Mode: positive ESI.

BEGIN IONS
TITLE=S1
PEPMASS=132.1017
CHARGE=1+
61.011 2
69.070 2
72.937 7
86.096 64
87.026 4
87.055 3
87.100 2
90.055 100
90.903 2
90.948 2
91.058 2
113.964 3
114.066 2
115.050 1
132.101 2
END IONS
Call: Ion C6H14NO2+, likely [M+H]+ of C6H13NO2; structure open. Class: Carboxylic acids and derivatives. (p = 0.97). Retention time: 22 s.
Candidates for C6H13NO2 [M+H]+, with the chance of each: 2-(propan-2-ylamino)propanoic acid, CC(C)NC(C)C(=O)O 0.05; Leucine, CC(C)CC(N)C(=O)O 0.05; none of these 0.90
Annotated peaks: m/z 86.096 C5H12N+; m/z 90.055 C3H8NO2+; m/z 132.101 C6H14NO2+ precursor

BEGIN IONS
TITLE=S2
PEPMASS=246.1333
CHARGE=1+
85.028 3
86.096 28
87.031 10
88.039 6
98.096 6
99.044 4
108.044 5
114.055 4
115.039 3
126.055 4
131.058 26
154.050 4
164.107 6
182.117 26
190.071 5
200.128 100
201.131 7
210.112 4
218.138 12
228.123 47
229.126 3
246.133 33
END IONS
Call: Composition C11H20NO5+; not identified further. Class: Carboxylic acids and derivatives. (p = 1.00). Retention time: 23 s.
Annotated peaks: m/z 86.096 C5H12N+; m/z 88.039 C3H6NO2+; m/z 98.096 C6H12N+; m/z 108.044 C6H6NO+; m/z 114.055 C5H8NO2+; m/z 164.107 C10H14NO+; m/z 182.117 C10H16NO2+; m/z 190.071 C7H12NO5+; m/z 200.128 C10H18NO3+; m/z 210.112 C11H16NO3+; m/z 218.138 C10H20NO4+; m/z 228.123 C11H18NO4+; m/z 246.133 C11H20NO5+ precursor

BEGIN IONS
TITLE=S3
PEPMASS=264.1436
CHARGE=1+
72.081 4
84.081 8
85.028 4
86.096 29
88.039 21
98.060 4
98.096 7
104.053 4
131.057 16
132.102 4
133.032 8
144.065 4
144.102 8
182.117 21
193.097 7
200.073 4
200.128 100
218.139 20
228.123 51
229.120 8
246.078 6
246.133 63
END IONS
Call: Ion C11H22NO6+, likely [M+H]+ of C11H21NO6; structure open. Class: Carboxylic acids and derivatives. (p = 0.96). Retention time: 23 s.
Candidates for C11H21NO6 [M+H]+, with the chance of each: CC(C)CC(NCC(=O)C(O)C(O)CO)C(=O)O 0.19; CC(C)CC(NCC1(O)OCC(O)C1O)C(=O)O (in silico) 0.06; none of these 0.75
Annotated peaks: m/z 72.081 C4H10N+; m/z 84.081 C5H10N+; m/z 85.028 C4H5O2+; m/z 86.096 C5H12N+; m/z 88.039 C3H6NO2+; m/z 98.060 C5H8NO+; m/z 98.096 C6H12N+; m/z 132.102 C6H14NO2+; m/z 144.065 C6H10NO3+; m/z 144.102 C7H14NO2+; m/z 182.117 C10H16NO2+; m/z 200.128 C10H18NO3+; m/z 218.139 C10H20NO4+; m/z 228.123 C11H18NO4+; m/z 246.133 C11H20NO5+

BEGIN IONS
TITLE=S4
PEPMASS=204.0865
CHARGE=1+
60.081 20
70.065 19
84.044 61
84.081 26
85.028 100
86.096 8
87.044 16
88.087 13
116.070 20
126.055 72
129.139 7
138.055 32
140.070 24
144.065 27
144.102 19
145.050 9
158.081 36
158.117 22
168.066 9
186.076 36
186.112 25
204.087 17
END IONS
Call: Composition C8H14NO5+; not identified further. (p = 0.99). Retention time: 24 s.
Annotated peaks: m/z 60.081 C3H10N+; m/z 70.065 C4H8N+; m/z 84.044 C4H6NO+; m/z 84.081 C5H10N+; m/z 85.028 C4H5O2+; m/z 86.096 C5H12N+; m/z 87.044 C4H7O2+; m/z 116.070 C5H10NO2+; m/z 126.055 C6H8NO2+; m/z 138.055 C7H8NO2+; m/z 140.070 C7H10NO2+; m/z 144.065 C6H10NO3+; m/z 145.050 C6H9O4+; m/z 158.081 C7H12NO3+; m/z 168.066 C8H10NO3+; m/z 186.076 C8H12NO4+; m/z 204.087 C8H14NO5+ precursor

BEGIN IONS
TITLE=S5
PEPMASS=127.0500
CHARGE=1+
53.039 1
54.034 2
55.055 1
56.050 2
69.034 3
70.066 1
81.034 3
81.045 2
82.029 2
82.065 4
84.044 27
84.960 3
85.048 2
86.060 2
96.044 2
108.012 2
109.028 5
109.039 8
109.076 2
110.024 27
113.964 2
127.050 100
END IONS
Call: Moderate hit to Thymine, Cc1cnc(O)nc1O; C5H6N2O2 as [M+H]+. The formula is firmer than the structure. Class: Organoheterocyclic compounds > Diazines. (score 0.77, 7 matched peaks). Retention time: 24 s.
Annotated peaks: m/z 54.034 C3H4N+; m/z 56.050 C3H6N+; m/z 81.045 C4H5N2+; m/z 82.029 C4H4NO+; m/z 84.044 C4H6NO+; m/z 109.039 C5H5N2O+; m/z 110.024 C5H4NO2+; m/z 127.050 C5H7N2O2+ precursor

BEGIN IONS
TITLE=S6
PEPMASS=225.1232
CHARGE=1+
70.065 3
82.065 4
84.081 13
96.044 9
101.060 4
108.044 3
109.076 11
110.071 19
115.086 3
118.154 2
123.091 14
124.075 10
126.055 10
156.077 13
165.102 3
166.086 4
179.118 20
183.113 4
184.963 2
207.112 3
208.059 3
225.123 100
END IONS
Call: Composition C11H17N2O3+; not identified further. (p = 0.97). Retention time: 25 s.
Annotated peaks: m/z 70.065 C4H8N+; m/z 82.065 C5H8N+; m/z 84.081 C5H10N+; m/z 96.044 C5H6NO+; m/z 101.060 C5H9O2+; m/z 108.044 C6H6NO+; m/z 109.076 C6H9N2+; m/z 115.086 C5H11N2O+; m/z 123.091 C7H11N2+; m/z 124.075 C7H10NO+; m/z 126.055 C6H8NO2+; m/z 165.102 C9H13N2O+; m/z 166.086 C9H12NO2+; m/z 179.118 C10H15N2O+; m/z 183.113 C9H15N2O2+; m/z 207.112 C11H15N2O2+; m/z 225.123 C11H17N2O3+ precursor

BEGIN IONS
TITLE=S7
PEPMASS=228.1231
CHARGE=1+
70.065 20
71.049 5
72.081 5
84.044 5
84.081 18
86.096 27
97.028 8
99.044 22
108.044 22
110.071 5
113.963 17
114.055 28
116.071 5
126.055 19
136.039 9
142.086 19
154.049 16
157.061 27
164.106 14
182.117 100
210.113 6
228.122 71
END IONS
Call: Composition C11H18NO4+; not identified further. (p = 1.00). Retention time: 26 s.
Annotated peaks: m/z 70.065 C4H8N+; m/z 71.049 C4H7O+; m/z 72.081 C4H10N+; m/z 84.044 C4H6NO+; m/z 84.081 C5H10N+; m/z 86.096 C5H12N+; m/z 97.028 C5H5O2+; m/z 99.044 C5H7O2+; m/z 108.044 C6H6NO+; m/z 114.055 C5H8NO2+; m/z 116.071 C5H10NO2+; m/z 126.055 C6H8NO2+; m/z 142.086 C7H12NO2+; m/z 154.049 C7H8NO3+; m/z 164.106 C10H14NO+; m/z 182.117 C10H16NO2+; m/z 210.113 C11H16NO3+; m/z 228.122 C11H18NO4+ precursor

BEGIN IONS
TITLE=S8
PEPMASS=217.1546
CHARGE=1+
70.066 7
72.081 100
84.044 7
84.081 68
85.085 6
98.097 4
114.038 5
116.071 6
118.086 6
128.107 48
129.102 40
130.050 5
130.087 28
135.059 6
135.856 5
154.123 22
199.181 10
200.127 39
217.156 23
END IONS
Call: Ion C10H21N2O3+, likely [M+H]+ of C10H20N2O3; structure open. Class: Carboxylic acids and derivatives. (p = 0.96). Retention time: 27 s.
Annotated peaks: m/z 70.066 C4H8N+; m/z 72.081 C4H10N+; m/z 84.044 C4H6NO+; m/z 84.081 C5H10N+; m/z 98.097 C6H12N+; m/z 116.071 C5H10NO2+; m/z 118.086 C5H12NO2+; m/z 128.107 C7H14NO+; m/z 129.102 C6H13N2O+; m/z 130.050 C5H8NO3+; m/z 130.087 C6H12NO2+; m/z 154.123 C9H16NO+; m/z 200.127 C10H18NO3+; m/z 217.156 C10H21N2O3+ precursor

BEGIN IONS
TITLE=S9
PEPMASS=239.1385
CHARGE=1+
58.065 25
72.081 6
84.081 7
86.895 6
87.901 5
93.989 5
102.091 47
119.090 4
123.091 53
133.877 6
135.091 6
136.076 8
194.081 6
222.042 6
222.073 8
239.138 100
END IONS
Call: Composition C12H19N2O3+; not identified further. (p = 0.98). Retention time: 28 s.
Annotated peaks: m/z 58.065 C3H8N+; m/z 72.081 C4H10N+; m/z 84.081 C5H10N+; m/z 102.091 C5H12NO+; m/z 123.091 C7H11N2+; m/z 135.091 C8H11N2+; m/z 136.076 C8H10NO+; m/z 194.081 C10H12NO3+; m/z 239.138 C12H19N2O3+ precursor

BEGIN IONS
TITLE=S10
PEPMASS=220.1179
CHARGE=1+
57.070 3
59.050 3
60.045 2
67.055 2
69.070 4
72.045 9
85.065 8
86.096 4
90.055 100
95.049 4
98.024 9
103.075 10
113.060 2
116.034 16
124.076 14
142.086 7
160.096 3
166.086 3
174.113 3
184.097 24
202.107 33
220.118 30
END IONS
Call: [M+H]+ of pantothenic acid (C9H17NO5); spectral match. OC(=NCCC(=O)O)C(O)C(C)(C)CO Regioisomers cannot be ruled out by MS2. Class: Organic oxygen compounds / Organooxygen compounds. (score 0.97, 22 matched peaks). Retention time: 32 s.
Annotated peaks: m/z 57.070 C4H9+; m/z 59.050 C3H7O+; m/z 67.055 C5H7+; m/z 69.070 C5H9+; m/z 72.045 C3H6NO+; m/z 85.065 C5H9O+; m/z 86.096 C5H12N+; m/z 90.055 C3H8NO2+; m/z 95.049 C6H7O+; m/z 98.024 C4H4NO2+; m/z 103.075 C5H11O2+ from *C(O)C(C)(C)CO; m/z 113.060 C6H9O2+; m/z 116.034 C4H6NO3+ from *C(O)=NCCC(=O)O; m/z 124.076 C7H10NO+; m/z 142.086 C7H12NO2+; m/z 160.096 C7H14NO3+ from *CN=C(O)C(O)C(C)(C)CO; m/z 166.086 C9H12NO2+; m/z 174.113 C8H16NO3+; m/z 184.097 C9H14NO3+; m/z 202.107 C9H16NO4+; m/z 220.118 C9H18NO5+ precursor

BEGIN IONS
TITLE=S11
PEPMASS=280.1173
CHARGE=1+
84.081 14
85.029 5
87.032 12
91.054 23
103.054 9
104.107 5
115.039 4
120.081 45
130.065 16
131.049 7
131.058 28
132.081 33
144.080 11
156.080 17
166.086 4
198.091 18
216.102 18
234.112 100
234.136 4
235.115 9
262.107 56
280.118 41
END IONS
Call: Composition C14H18NO5+; not identified further. Class: Carboxylic acids and derivatives. (p = 0.99). Retention time: 32 s.
Candidates for C14H19NO6 [M+H-H2O]+, with the chance of each: O=C(O)C(Cc1ccccc1)NCC(=O)C(O)C(O)CO 0.27; O=C(O)C(Cc1ccccc1)NCC1(O)OCC(O)C1O 0.11; none of these 0.62
Annotated peaks: m/z 84.081 C5H10N+; m/z 85.029 C4H5O2+; m/z 91.054 C7H7+; m/z 103.054 C8H7+; m/z 115.039 C5H7O3+; m/z 120.081 C8H10N+; m/z 130.065 C9H8N+; m/z 131.049 C9H7O+; m/z 132.081 C9H10N+; m/z 144.080 C10H10N+; m/z 156.080 C11H10N+; m/z 166.086 C9H12NO2+; m/z 198.091 C13H12NO+; m/z 216.102 C13H14NO2+; m/z 234.112 C13H16NO3+; m/z 262.107 C14H16NO4+; m/z 280.118 C14H18NO5+ precursor

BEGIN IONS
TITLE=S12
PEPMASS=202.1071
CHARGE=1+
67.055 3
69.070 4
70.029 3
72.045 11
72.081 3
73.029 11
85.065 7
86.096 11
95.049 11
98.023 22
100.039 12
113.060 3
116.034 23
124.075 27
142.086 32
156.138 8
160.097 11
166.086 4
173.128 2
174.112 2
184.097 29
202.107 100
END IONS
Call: Composition C9H16NO4+; not identified further. Class: Organooxygen compounds. (p = 1.00). Retention time: 33 s.
Annotated peaks: m/z 67.055 C5H7+; m/z 69.070 C5H9+; m/z 70.029 C3H4NO+; m/z 72.045 C3H6NO+; m/z 72.081 C4H10N+; m/z 73.029 C3H5O2+; m/z 85.065 C5H9O+; m/z 86.096 C5H12N+; m/z 95.049 C6H7O+; m/z 98.023 C4H4NO2+; m/z 100.039 C4H6NO2+; m/z 113.060 C6H9O2+; m/z 116.034 C4H6NO3+; m/z 124.075 C7H10NO+; m/z 142.086 C7H12NO2+; m/z 160.097 C7H14NO3+; m/z 166.086 C9H12NO2+; m/z 174.112 C8H16NO3+; m/z 184.097 C9H14NO3+; m/z 202.107 C9H16NO4+ precursor

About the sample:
Organism: Rattus
Acquired on: Q Exactive
Study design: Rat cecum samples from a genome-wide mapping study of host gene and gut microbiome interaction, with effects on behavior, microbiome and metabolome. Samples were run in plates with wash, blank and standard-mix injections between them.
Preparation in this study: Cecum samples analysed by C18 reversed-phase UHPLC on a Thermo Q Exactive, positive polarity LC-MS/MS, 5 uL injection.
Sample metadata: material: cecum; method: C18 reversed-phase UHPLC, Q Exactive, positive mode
Data set: SEED - Rat Cecum
Tags: SEED, CMI, rat, cecum
Repository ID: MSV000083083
